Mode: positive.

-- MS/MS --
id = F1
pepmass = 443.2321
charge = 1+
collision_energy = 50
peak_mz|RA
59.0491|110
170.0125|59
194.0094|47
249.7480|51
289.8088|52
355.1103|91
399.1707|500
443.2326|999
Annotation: The ion is C28H31N2O3+. Confidence 0.91. Retention time: 0.9 min.
Peaks: 443.2326 precursor; 399.1707 C25H23N2O3+ loss of C3H8; 59.0491 C3H7O+

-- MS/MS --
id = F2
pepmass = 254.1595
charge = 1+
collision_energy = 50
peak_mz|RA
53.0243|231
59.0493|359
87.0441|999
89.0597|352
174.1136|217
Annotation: The ion is C10H24NO6+. Confidence 0.94. Retention time: 0.9 min.
Peaks: 89.0597 C4H9O2+; 87.0441 C4H7O2+; 59.0493 C3H7O+

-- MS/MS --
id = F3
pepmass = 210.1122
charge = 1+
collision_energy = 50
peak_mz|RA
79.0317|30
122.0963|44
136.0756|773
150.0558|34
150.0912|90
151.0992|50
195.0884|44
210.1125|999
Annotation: The ion is C11H16NO3+. Confidence 1.00. Retention time: 0.9 min.
Peaks: 210.1125 precursor; 150.0912 C9H12NO+ loss of C2H4O2; 150.0558 C8H8NO2+ loss of C3H8O; 136.0756 C8H10NO+ loss of C3H6O2; 122.0963 C8H12N+ loss of C3H4O3

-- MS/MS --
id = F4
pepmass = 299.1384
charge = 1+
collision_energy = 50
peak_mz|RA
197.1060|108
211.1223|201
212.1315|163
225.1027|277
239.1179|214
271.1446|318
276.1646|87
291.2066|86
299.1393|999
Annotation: Best ion formula, uncertain: C17H19N2O3+. Confidence 0.79. Retention time: 0.9 min.
Peaks: 299.1393 precursor; 271.1446 C16H19N2O2+ loss of CO; 239.1179 C15H15N2O+ loss of C2H4O2; 225.1027 C14H13N2O+ loss of C3H6O2; 212.1315 C14H16N2+•; 211.1223 C14H15N2+ loss of C3H4O3

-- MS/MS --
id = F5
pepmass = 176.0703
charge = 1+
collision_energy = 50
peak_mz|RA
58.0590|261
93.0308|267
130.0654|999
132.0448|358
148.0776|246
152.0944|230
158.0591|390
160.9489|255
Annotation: Likely formula C10H9NO2 ([M+H]+, ion C10H10NO2+). Confidence 0.97. Retention time: 0.9 min.
Chance of each structure for C10H9NO2 [M+H]+: Indole-3-acetic acid, O=C(O)Cc1c[nH]c2ccccc12: 18%; 7-hydroxy-4-methyl-1H-quinolin-2-one, Cc1cc(=O)[nH]c2cc(O)ccc12: 4%; 7-hydroxy-2-methyl-1H-quinolin-4-one, Cc1cc(=O)c2ccc(O)cc2[nH]1: 3%; not listed: 75%
Peaks: 158.0591 C10H8NO+ loss of H2O; 132.0448 C8H6NO+ loss of C2H4O; 130.0654 C9H8N+ loss of CH2O2

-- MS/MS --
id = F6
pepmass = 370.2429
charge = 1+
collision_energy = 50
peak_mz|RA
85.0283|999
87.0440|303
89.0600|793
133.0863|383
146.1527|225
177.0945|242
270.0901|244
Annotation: The ion is C16H36NO8+. This ion alone may not settle the call. Confidence 0.98. Retention time: 0.9 min.
Peaks: 133.0863 C6H13O3+; 89.0600 C4H9O2+; 87.0440 C4H7O2+; 85.0283 C4H5O2+

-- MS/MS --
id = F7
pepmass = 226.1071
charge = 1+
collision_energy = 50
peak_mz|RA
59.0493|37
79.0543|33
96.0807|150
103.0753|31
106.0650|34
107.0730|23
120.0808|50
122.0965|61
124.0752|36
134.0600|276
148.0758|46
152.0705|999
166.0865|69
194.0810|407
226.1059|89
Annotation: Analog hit: 3-[5-acetyl-4-(carboxymethyl)-1H-pyrrol-3-yl]propanoic acid | CC(=O)c1[nH]cc(CCC(=O)O)c1CC(=O)O | [M+H]+ | delta -13.9793 | +H2 -O. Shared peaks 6, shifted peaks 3. Likely C11H15NO4, observed as [M+H]+. The formula is firmer than the structure. Retention time: 0.9 min.
Peaks: 226.1059 precursor; 194.0810 C10H12NO3+ loss of CH4O; 166.0865 C9H12NO2+ loss of C2H4O2; 152.0705 C8H10NO2+ loss of C3H6O2; 148.0758 C9H10NO+ loss of C2H6O3; 134.0600 C8H8NO+ loss of C3H8O3; 124.0752 C7H10NO+; 120.0808 C8H10N+; 106.0650 C7H8N+; 96.0807 C6H10N+; 79.0543 C6H7+

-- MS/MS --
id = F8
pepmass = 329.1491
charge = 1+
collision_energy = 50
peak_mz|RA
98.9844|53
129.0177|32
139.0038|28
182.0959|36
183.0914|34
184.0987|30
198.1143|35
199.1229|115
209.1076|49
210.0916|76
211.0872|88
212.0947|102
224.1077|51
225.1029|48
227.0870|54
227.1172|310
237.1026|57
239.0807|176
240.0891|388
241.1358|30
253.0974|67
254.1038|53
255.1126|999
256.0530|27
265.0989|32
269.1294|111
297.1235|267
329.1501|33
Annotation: The ion is C18H21N2O4+. Confidence 0.98. Retention time: 0.8 min.
Peaks: 329.1501 precursor; 297.1235 C17H17N2O3+ loss of CH4O; 255.1126 C15H15N2O2+ loss of C3H6O2; 253.0974 C15H13N2O2+ loss of C3H8O2; 240.0891 C14H12N2O2+•; 239.0807 C14H11N2O2+ loss of C4H10O2; 237.1026 C15H13N2O+ loss of C3H8O3; 227.1172 C14H15N2O+; 225.1029 C14H13N2O+; 224.1077 C15H14NO+; 212.0947 C13H12N2O+•; 211.0872 C13H11N2O+; 210.0916 C14H12NO+; 209.1076 C14H13N2+; 199.1229 C13H15N2+

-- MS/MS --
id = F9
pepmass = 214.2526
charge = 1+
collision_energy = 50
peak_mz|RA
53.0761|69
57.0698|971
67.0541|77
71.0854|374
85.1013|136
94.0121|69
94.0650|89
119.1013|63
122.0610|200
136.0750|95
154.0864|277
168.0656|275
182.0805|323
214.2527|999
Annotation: The ion is C14H32N+. Confidence 1.00. Retention time: 0.9 min.
Peaks: 214.2527 precursor; 85.1013 C6H13+; 71.0854 C5H11+; 57.0698 C4H9+

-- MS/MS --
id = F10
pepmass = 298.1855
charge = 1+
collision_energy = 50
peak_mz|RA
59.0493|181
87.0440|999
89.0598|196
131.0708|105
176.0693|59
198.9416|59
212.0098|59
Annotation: Likely formula C12H24O7 ([M+NH4]+, ion C12H28NO7+). Confidence 0.93. Retention time: 0.9 min.
Chance of each structure for C12H24O7 [M+NH4]+: O=CCOCCOCCOCCOCCOCCO: 18%; 1,4,7,10,13,16-hexaoxacyclooctadecan-2-ol, OC1COCCOCCOCCOCCOCCO1: 6%; not listed: 76%
Peaks: 131.0708 C6H11O3+; 89.0598 C4H9O2+; 87.0440 C4H7O2+; 59.0493 C3H7O+

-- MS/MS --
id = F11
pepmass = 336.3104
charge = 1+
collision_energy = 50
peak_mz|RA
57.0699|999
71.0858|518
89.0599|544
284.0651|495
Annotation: The ion is C18H42NO4+. This ion alone may not settle the call. Confidence 0.98. Retention time: 0.8 min.
Peaks: 71.0858 C5H11+; 57.0699 C4H9+

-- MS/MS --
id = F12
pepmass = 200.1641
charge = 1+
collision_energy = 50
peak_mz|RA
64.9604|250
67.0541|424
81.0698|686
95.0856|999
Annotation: The ion is C11H22NO2+. Confidence 1.00. Retention time: 0.9 min.
Peaks: 95.0856 C7H11+; 81.0698 C6H9+; 67.0541 C5H7+

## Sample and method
Source: Plasmodium falciparum in human red blood cells
Instrument: Thermo Orbitrap Exploris 240
Strain: PfD7-GFP
Material: red blood cells
Time: 12 h
Dose: 41 µM
Health: infected
This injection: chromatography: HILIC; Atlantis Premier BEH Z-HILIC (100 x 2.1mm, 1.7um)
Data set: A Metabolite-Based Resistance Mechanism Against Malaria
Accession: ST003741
